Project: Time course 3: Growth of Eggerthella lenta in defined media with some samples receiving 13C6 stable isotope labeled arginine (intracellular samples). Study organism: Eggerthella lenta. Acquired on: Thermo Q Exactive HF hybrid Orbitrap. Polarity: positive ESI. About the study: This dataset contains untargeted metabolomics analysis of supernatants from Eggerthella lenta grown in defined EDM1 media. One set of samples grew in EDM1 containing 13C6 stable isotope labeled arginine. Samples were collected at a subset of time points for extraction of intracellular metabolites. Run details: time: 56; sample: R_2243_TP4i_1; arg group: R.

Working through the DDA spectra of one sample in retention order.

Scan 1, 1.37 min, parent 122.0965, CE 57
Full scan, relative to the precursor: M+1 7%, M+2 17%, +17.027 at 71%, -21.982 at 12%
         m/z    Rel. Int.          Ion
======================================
    107.0731          999    C7H9N+•
    122.0966          796 C8H12N+ (precursor)
    106.0653          144 C7H8N+ (CH4 lost)
    120.0808           72
     79.0545           62 C6H7+ (C2H5N lost)
    105.0700           41 C8H9+ (NH3 lost)
     92.0492           26
     81.0698           24
     53.0390           24
     94.0652           23
Annotation: The ion is C8H12N+.

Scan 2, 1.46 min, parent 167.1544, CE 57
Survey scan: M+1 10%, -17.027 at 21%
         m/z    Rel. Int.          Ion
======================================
    167.1544          999 C10H19N2+ (precursor)
    150.1279          556 C10H16N+ (NH3 lost)
     96.0809          490 C6H10N+ (C4H9N lost)
    122.0965          467 C8H12N+ (C2H7N lost)
     72.0809          252 C4H10N+ (C6H9N lost)
    124.1122          236 C8H14N+ (C2H5N lost)
     98.0965          138 C6H12N+ (C4H7N lost)
    135.1046          123   C9H13N+•
     79.0543          115 C6H7+ (C4H12N2 lost)
     68.0497          113 C4H6N+ (C6H13N lost)
     81.0574          103
     70.0653          100 C4H8N+ (C6H11N lost)
     80.0496           96 C5H6N+ (C5H13N lost)
    125.1074           95 C7H13N2+ (C3H6 lost)
     94.0653           74 C6H8N+ (C4H11N lost)
     81.0700           65 C6H9+ (C4H10N2 lost)
    121.0842           63
    139.1228           57 C8H15N2+ (C2H4 lost)
    134.0968           50
    123.0913           46 C7H11N2+ (C3H8 lost)
     53.0388           41 C4H5+ (C6H14N2 lost)
    107.0730           41
    105.0698           40
     95.0856           40 C7H11+ (C3H8N2 lost)
    112.1119           39 C7H14N+ (C3H5N lost)
    120.0806           39
     55.0545           31 C4H7+ (C6H12N2 lost)
     54.0341           31 C3H4N+ (C7H15N lost)
    138.1154           30
    110.0965           29 C7H12N+ (C3H7N lost)
     67.0543           28 C5H7+ (C5H12N2 lost)
    106.0654           27
     82.0652           26 C5H8N+ (C5H11N lost)
    104.0574           25
     95.0493           25
    111.0914           25 C6H11N2+ (C4H8 lost)
Annotation: The ion is C10H19N2+. Class: Organonitrogen compounds.

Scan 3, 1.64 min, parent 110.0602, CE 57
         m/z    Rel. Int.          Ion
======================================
    110.0602          999 C6H8NO+ (precursor)
     82.0657           84 C5H8N+ (CO lost)
     87.0041           71
     65.0388           69 C5H5+ (CH3NO lost)
     71.0410           64
Annotation: The ion is C6H8NO+.
Candidates for C6H7NO [M+H]+, with the chance of each: N-penta-2,3,4-trien-2-ylformamide, C=C=C=C(C)NC=O 6%; 6-azabicyclo[3.2.0]hept-3-en-7-one, O=C1NC2C=CCC12 3%; Vince lactam, O=C1NC2C=CC1C2 3%; other 88%

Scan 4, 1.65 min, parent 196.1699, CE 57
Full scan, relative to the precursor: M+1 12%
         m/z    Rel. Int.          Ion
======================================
    196.1699          999 C12H22NO+ (precursor)
     67.0544           59 C5H7+ (C7H15NO lost)
     55.0546           49 C4H7+ (C8H15NO lost)
     81.0700           49 C6H9+ (C6H13NO lost)
     84.0445           42 C4H6NO+ (C8H16 lost)
     95.0857           41 C7H11+ (C5H11NO lost)
     69.0701           26 C5H9+ (C7H13NO lost)
     79.0542           23 C6H7+ (C6H15NO lost)
     93.0699           15 C7H9+ (C5H13NO lost)
     70.0651           15 C4H8N+ (C8H14O lost)
     83.0858           14 C6H11+ (C6H11NO lost)
     91.0543           14 C7H7+ (C5H15NO lost)
     84.0808           11 C5H10N+ (C7H12O lost)
    119.0854            9 C9H11+ (C3H11NO lost)
     56.0497            8 C3H6N+ (C9H16O lost)
    149.1329            7 C11H17+ (CH5NO lost)
     55.0181            7 C3H3O+ (C9H19N lost)
     53.0389            6 C4H5+ (C8H17NO lost)
     97.0648            6 C6H9O+ (C6H13N lost)
    178.1589            6 C12H20N+ (H2O lost)
     98.0597            6 C5H8NO+ (C7H14 lost)
    109.1013            5 C8H13+ (C4H9NO lost)
    161.1338            5
Annotation: C12H22NO+; most likely C12H21NO as [M+H]+. No structure assigned.
Candidates for C12H21NO [M+H]+, with the chance of each: 5-[(E)-oct-1-enyl]pyrrolidin-2-one, CCCCCCC=CC1CCC(=O)N1 16%; other 84%

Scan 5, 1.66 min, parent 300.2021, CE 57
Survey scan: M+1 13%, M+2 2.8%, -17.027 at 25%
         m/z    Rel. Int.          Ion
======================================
    283.1754          999 C12H27O7+ (NH3 lost)
     89.0598          864 C4H9O2+ (piece *CCOCCO)
    133.0861          492 C6H13O3+ (piece *CCOCCOCCO)
    177.1125          232
     51.9403          166
     55.9347           90
    295.8928           65
    215.9021           46
    239.1493           43 C10H23O6+ (piece *OCCOCCOCCOCCOCCO)
    276.8978           43
    253.8818           42
    209.8922           35
    197.8914           32
    213.8873           30
    235.8705           30
     72.9372           29
    225.8871           29
    195.1233           28
    107.0708           22
    151.0964           20
Annotation: C12H26O7, seen as [M+NH4]+; assigned to Hexaethylene glycol, OCCOCCOCCOCCOCCOCCO. Class: Organooxygen compounds.
Candidates for C12H26O7 [M+NH4]+, with the chance of each: Hexaethylene glycol, OCCOCCOCCOCCOCCOCCO 91%; other 9%

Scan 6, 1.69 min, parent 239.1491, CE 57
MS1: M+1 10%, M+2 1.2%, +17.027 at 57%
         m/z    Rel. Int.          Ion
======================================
     89.0598          999 C4H9O2+ (C6H14O4 lost)
    133.0861          541 C6H13O3+ (C4H10O3 lost)
    239.1490          187 C10H23O6+ (precursor)
    177.1121           77 C8H17O4+ (C2H6O2 lost)
    151.0966           61 C6H15O4+ (C4H8O2 lost)
    195.1228           39
    107.0704           30
Annotation: The ion is C10H23O6+. Class: Organooxygen compounds.

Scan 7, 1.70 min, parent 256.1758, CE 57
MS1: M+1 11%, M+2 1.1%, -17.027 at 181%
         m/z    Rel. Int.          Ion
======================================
    239.1490          999 C10H23O6+ (NH3 lost)
     89.0598          664 C4H9O2+ (piece *CCOCCO)
    133.0861          445 C6H13O3+ (piece *CCOCCOCCO)
     60.0810          163
    177.1118           96 C8H17O4+ (piece *CCOCCOCCOCCO)
    151.0964           32
     57.0702           30
    195.1221           23
    107.0706           22
    130.0853           20
Annotation: C10H22O6, seen as [M+NH4]+; assigned to pentaethylene glycol, OCCOCCOCCOCCOCCO. Class: Organooxygen compounds.
Candidates for C10H22O6 [M+NH4]+, with the chance of each: pentaethylene glycol, OCCOCCOCCOCCOCCO 90%; other 10%

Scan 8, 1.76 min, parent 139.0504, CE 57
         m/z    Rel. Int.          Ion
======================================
    121.0398          999 C6H5N2O+ (H2O lost)
    111.9685          250
     93.0449          247 C5H5N2+ (CH2O2 lost)
     70.9420          244
     54.9472          171
    116.9723          147
     88.9525          122
     57.9351          119
    129.9791          105
     98.0965           89
    111.0919           85
     66.0342           83 C4H4N+ (C2H3NO2 lost)
     70.0652           68
     53.9393           46
     56.9424           43
     72.9373           42
     97.0762           35
    139.0506           28 C6H7N2O2+ (precursor)
     96.0810           27
    109.0763           26
    113.9636           26
    124.0999           22
    123.0918           22
    122.0965           20
Annotation: C6H7N2O2+; most likely C6H6N2O2 as [M+H]+. No structure assigned.
Candidates for C6H6N2O2 [M+H]+, with the chance of each: Urocanic acid, O=C(O)C=Cc1cnc[nH]1 19%; 2-methanimidoyl-1H-pyrrole-3-carboxylic acid, N=Cc1[nH]ccc1C(=O)O 4%; 2-aminonicotinic acid, Nc1ncccc1C(=O)O 3%; other 74%
